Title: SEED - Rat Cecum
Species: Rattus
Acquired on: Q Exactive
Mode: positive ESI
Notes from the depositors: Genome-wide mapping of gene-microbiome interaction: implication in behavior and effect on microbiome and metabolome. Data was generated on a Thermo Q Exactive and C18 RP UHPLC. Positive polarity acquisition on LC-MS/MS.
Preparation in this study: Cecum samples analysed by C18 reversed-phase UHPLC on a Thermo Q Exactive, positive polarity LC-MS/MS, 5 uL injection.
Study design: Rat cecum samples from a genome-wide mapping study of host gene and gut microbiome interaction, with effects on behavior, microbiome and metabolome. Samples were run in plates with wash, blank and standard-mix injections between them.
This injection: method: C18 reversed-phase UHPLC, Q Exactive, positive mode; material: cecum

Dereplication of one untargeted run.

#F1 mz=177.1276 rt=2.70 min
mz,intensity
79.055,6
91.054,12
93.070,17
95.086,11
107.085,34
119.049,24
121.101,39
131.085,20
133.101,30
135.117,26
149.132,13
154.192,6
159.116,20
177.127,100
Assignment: The ion is best explained as C12H17O+.
Fragment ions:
- m/z 79.055 C6H7+
- m/z 91.054 C7H7+
- m/z 93.070 C7H9+
- m/z 95.086 C7H11+
- m/z 107.085 C8H11+
- m/z 119.049 C8H7O+
- m/z 121.101 C9H13+
- m/z 131.085 C10H11+
- m/z 133.101 C10H13+
- m/z 135.117 C10H15+
- m/z 149.132 C11H17+
- m/z 159.116 C12H15+
- m/z 177.127 C12H17O+ precursor

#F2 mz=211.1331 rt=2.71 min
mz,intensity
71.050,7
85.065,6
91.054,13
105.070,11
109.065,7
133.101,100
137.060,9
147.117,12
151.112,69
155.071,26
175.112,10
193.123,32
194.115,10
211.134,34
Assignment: Neutral formula C12H18O3 ([M+H]+); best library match Jasmonic acid, SMILES CCC=CCC1C(=O)CCC1CC(=O)O. (Lipids and lipid-like molecules / Fatty Acyls).
Fragment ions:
- m/z 85.065 C5H9O+
- m/z 91.054 C7H7+
- m/z 105.070 C8H9+
- m/z 109.065 C7H9O+
- m/z 133.101 C10H13+
- m/z 137.060 C8H9O2+
- m/z 147.117 C11H15+
- m/z 151.112 C10H15O+ from *C1CCC(=O)C1CC=CCC
- m/z 155.071 C8H11O3+ from *CC1C(=O)CCC1CC(=O)O
- m/z 175.112 C12H15O+
- m/z 193.123 C12H17O2+
- m/z 211.134 C12H19O3+ precursor

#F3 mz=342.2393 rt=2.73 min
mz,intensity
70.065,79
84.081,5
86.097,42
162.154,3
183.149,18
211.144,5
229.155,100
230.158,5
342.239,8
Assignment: Neutral formula C17H31N3O4 ([M+H]+); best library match diprotin A, SMILES CCC(C)C(N)C(=O)N1CCCC1C(=O)NC(C(=O)O)C(C)CC. Isomers are not excluded. Compound class: Organic acids and derivatives / Carboxylic acids and derivatives.
Fragment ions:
- m/z 70.065 C4H8N+
- m/z 86.097 C5H12N+
- m/z 183.149 C10H19N2O+
- m/z 211.144 C11H19N2O2+
- m/z 229.155 C11H21N2O3+
- m/z 342.239 C17H32N3O4+ precursor

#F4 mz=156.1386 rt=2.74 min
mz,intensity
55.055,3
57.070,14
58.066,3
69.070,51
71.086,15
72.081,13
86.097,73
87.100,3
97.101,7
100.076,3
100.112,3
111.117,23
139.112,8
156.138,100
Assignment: Ion formula C9H18NO+; adduct and structure open. (p = 1.00).
Fragment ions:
- m/z 55.055 C4H7+
- m/z 57.070 C4H9+
- m/z 69.070 C5H9+
- m/z 71.086 C5H11+
- m/z 72.081 C4H10N+
- m/z 86.097 C5H12N+
- m/z 97.101 C7H13+
- m/z 100.076 C5H10NO+
- m/z 100.112 C6H14N+
- m/z 111.117 C8H15+
- m/z 139.112 C9H15O+
- m/z 156.138 C9H18NO+ precursor

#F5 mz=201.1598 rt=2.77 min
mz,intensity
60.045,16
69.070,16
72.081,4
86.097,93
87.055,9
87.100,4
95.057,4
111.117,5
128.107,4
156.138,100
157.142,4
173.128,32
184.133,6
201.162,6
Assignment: Ion formula C10H21N2O2+; adduct and structure open. (p = 0.98).
Fragment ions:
- m/z 60.045 C2H6NO+
- m/z 69.070 C5H9+
- m/z 72.081 C4H10N+
- m/z 86.097 C5H12N+
- m/z 87.055 C3H7N2O+
- m/z 111.117 C8H15+
- m/z 156.138 C9H18NO+
- m/z 173.128 C8H17N2O2+
- m/z 184.133 C10H18NO2+
- m/z 201.162 C10H21N2O2+ precursor

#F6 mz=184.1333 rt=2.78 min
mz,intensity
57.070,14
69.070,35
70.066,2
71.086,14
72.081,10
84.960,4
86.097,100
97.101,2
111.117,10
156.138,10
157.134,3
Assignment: Ion formula C10H18NO2+; adduct and structure open. (p = 1.00).
Fragment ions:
- m/z 57.070 C4H9+
- m/z 69.070 C5H9+
- m/z 71.086 C5H11+
- m/z 72.081 C4H10N+
- m/z 86.097 C5H12N+
- m/z 111.117 C8H15+
- m/z 156.138 C9H18NO+

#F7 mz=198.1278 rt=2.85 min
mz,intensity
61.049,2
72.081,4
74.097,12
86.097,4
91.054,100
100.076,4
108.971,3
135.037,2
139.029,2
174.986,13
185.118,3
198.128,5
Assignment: Ion formula C14H16N+; adduct and structure open. Class: Benzene and substituted derivatives. (p = 1.00).
Fragment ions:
- m/z 91.054 C7H7+
- m/z 198.128 C14H16N+ precursor

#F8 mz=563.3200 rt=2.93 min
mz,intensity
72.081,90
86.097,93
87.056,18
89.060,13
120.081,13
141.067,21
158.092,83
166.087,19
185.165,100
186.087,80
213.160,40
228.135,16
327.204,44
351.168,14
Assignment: C27H43N6O7+; most likely C27H42N6O7 as [M+H]+. No structure assigned. (p = 0.92).
Fragment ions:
- m/z 72.081 C4H10N+
- m/z 86.097 C5H12N+
- m/z 87.056 C3H7N2O+
- m/z 120.081 C8H10N+
- m/z 141.067 C6H9N2O2+
- m/z 158.092 C6H12N3O2+
- m/z 166.087 C9H12NO2+
- m/z 185.165 C10H21N2O+
- m/z 186.087 C7H12N3O3+
- m/z 213.160 C11H21N2O2+
- m/z 228.135 C10H18N3O3+
- m/z 351.168 C18H25NO6+•

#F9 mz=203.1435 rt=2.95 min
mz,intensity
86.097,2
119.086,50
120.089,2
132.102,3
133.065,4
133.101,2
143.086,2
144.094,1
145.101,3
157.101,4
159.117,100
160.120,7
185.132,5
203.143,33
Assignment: Ion formula C14H19O+; adduct and structure open. (p = 0.99).
Fragment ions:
- m/z 119.086 C9H11+
- m/z 133.065 C9H9O+
- m/z 157.101 C12H13+
- m/z 159.117 C12H15+
- m/z 185.132 C14H17+
- m/z 203.143 C14H19O+ precursor

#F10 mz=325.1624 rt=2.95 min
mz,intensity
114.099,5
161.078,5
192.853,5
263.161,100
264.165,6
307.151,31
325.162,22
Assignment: C15H26NaO6+; most likely C15H26O6 as [M+Na]+. No structure assigned. (p = 0.99).
Fragment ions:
- m/z 263.161 C14H24NaO3+
- m/z 307.151 C15H24NaO5+
- m/z 325.162 C15H26NaO6+ precursor

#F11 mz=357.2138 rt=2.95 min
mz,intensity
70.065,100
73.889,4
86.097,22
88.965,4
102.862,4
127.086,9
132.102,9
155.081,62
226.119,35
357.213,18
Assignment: C16H29N4O5+; most likely C16H28N4O5 as [M+H]+. No structure assigned. Class: Polypeptides. (p = 0.99).
Candidates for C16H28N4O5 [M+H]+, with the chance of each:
- CC(C)CC(NC(=O)C(C)NC(=O)CNC(=O)C1CCCN1)C(=O)O (in silico) 12%
- CCC(C)C(NC(=O)C(C)NC(=O)CNC(=O)C1CCCN1)C(=O)O (in silico) 6%
- other 82%
Fragment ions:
- m/z 70.065 C4H8N+
- m/z 86.097 C5H12N+
- m/z 127.086 C6H11N2O+
- m/z 132.102 C6H14NO2+
- m/z 155.081 C7H11N2O2+
- m/z 226.119 C10H16N3O3+
- m/z 357.213 C16H29N4O5+ precursor

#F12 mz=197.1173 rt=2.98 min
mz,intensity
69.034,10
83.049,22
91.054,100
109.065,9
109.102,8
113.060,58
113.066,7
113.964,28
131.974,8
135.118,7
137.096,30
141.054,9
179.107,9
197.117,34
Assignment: Ion formula C11H17O3+; adduct and structure open. (p = 0.99).
Fragment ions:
- m/z 69.034 C4H5O+
- m/z 83.049 C5H7O+
- m/z 91.054 C7H7+
- m/z 109.065 C7H9O+
- m/z 109.102 C8H13+
- m/z 113.060 C6H9O2+
- m/z 135.118 C10H15+
- m/z 137.096 C9H13O+
- m/z 141.054 C7H9O3+
- m/z 179.107 C11H15O2+
- m/z 197.117 C11H17O3+ precursor

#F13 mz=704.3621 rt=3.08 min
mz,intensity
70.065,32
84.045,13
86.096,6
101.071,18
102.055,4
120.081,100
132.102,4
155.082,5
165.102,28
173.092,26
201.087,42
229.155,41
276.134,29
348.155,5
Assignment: Ion formula C33H50N7O10+; adduct and structure open. Class: Polypeptides. (p = 0.96).
Fragment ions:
- m/z 70.065 C4H8N+
- m/z 84.045 C4H6NO+
- m/z 86.096 C5H12N+
- m/z 101.071 C4H9N2O+
- m/z 120.081 C8H10N+
- m/z 132.102 C6H14NO2+
- m/z 155.082 C7H11N2O2+
- m/z 165.102 C9H13N2O+
- m/z 173.092 C7H13N2O3+
- m/z 201.087 C8H13N2O4+
- m/z 229.155 C11H21N2O3+
- m/z 276.134 C14H18N3O3+
- m/z 348.155 C17H22N3O5+

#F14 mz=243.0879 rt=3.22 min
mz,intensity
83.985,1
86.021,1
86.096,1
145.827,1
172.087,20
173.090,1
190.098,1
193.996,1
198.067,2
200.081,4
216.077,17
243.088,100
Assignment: C12H10N4O2, seen as [M+H]+. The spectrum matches lumichrome, Cc1cc2nc3[nH]c(=O)[nH]c(=O)c3nc2cc1C (MSI level 2). Belongs to Organoheterocyclic compounds > Pteridines and derivatives.
Fragment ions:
- m/z 172.087 C10H10N3+
- m/z 198.067 C11H8N3O+
- m/z 200.081 C11H10N3O+
- m/z 216.077 C11H10N3O2+
- m/z 243.088 C12H11N4O2+ precursor

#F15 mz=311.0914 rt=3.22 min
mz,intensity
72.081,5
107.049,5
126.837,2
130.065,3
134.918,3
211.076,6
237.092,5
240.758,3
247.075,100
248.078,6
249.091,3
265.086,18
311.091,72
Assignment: C18H15O5+; most likely C18H14O5 as [M+H]+. No structure assigned. (p = 0.95).
Fragment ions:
- m/z 107.049 C7H7O+
- m/z 211.076 C14H11O2+
- m/z 237.092 C16H13O2+
- m/z 247.075 C17H11O2+
- m/z 265.086 C17H13O3+
- m/z 311.091 C18H15O5+ precursor

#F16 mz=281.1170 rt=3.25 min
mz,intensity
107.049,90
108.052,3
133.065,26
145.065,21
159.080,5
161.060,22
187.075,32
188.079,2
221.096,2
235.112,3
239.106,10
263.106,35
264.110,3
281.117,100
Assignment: Ion formula C18H17O3+; adduct and structure open. (p = 1.00).
Fragment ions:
- m/z 107.049 C7H7O+
- m/z 133.065 C9H9O+
- m/z 145.065 C10H9O+
- m/z 159.080 C11H11O+
- m/z 161.060 C10H9O2+
- m/z 187.075 C12H11O2+
- m/z 239.106 C16H15O2+
- m/z 263.106 C18H15O2+
- m/z 281.117 C18H17O3+ precursor

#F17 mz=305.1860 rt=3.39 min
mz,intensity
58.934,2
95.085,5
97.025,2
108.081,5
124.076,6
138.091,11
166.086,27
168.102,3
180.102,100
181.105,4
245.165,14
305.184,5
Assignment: Ion formula C17H25N2O3+; adduct and structure open. (p = 0.98).
Fragment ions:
- m/z 95.085 C7H11+
- m/z 108.081 C7H10N+
- m/z 124.076 C7H10NO+
- m/z 138.091 C8H12NO+
- m/z 166.086 C9H12NO2+
- m/z 180.102 C10H14NO2+
- m/z 245.165 C15H21N2O+
- m/z 305.184 C17H25N2O3+ precursor

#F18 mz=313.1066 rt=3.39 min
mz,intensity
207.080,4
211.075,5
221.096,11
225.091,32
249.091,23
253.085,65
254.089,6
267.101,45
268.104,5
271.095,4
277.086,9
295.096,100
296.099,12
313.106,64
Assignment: C18H17O5+; most likely C18H16O5 as [M+H]+. No structure assigned. (p = 0.90).
Fragment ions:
- m/z 211.075 C14H11O2+
- m/z 221.096 C16H13O+
- m/z 225.091 C15H13O2+
- m/z 249.091 C17H13O2+
- m/z 253.085 C16H13O3+
- m/z 267.101 C17H15O3+
- m/z 277.086 C18H13O3+
- m/z 295.096 C18H15O4+
- m/z 313.106 C18H17O5+ precursor

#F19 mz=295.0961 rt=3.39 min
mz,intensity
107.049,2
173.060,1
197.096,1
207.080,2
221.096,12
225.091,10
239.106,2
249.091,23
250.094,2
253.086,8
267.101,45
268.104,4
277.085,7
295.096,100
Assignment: Ion formula C18H15O4+; adduct and structure open. (p = 1.00).
Fragment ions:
- m/z 107.049 C7H7O+
- m/z 207.080 C15H11O+
- m/z 221.096 C16H13O+
- m/z 225.091 C15H13O2+
- m/z 249.091 C17H13O2+
- m/z 253.086 C16H13O3+
- m/z 267.101 C17H15O3+
- m/z 277.085 C18H13O3+
- m/z 295.096 C18H15O4+ precursor

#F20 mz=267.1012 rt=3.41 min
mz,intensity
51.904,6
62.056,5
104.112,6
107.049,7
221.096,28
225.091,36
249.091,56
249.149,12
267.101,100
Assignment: Ion formula C17H15O3+; adduct and structure open. (p = 1.00).
Fragment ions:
- m/z 107.049 C7H7O+
- m/z 221.096 C16H13O+
- m/z 225.091 C15H13O2+
- m/z 249.091 C17H13O2+
- m/z 267.101 C17H15O3+ precursor
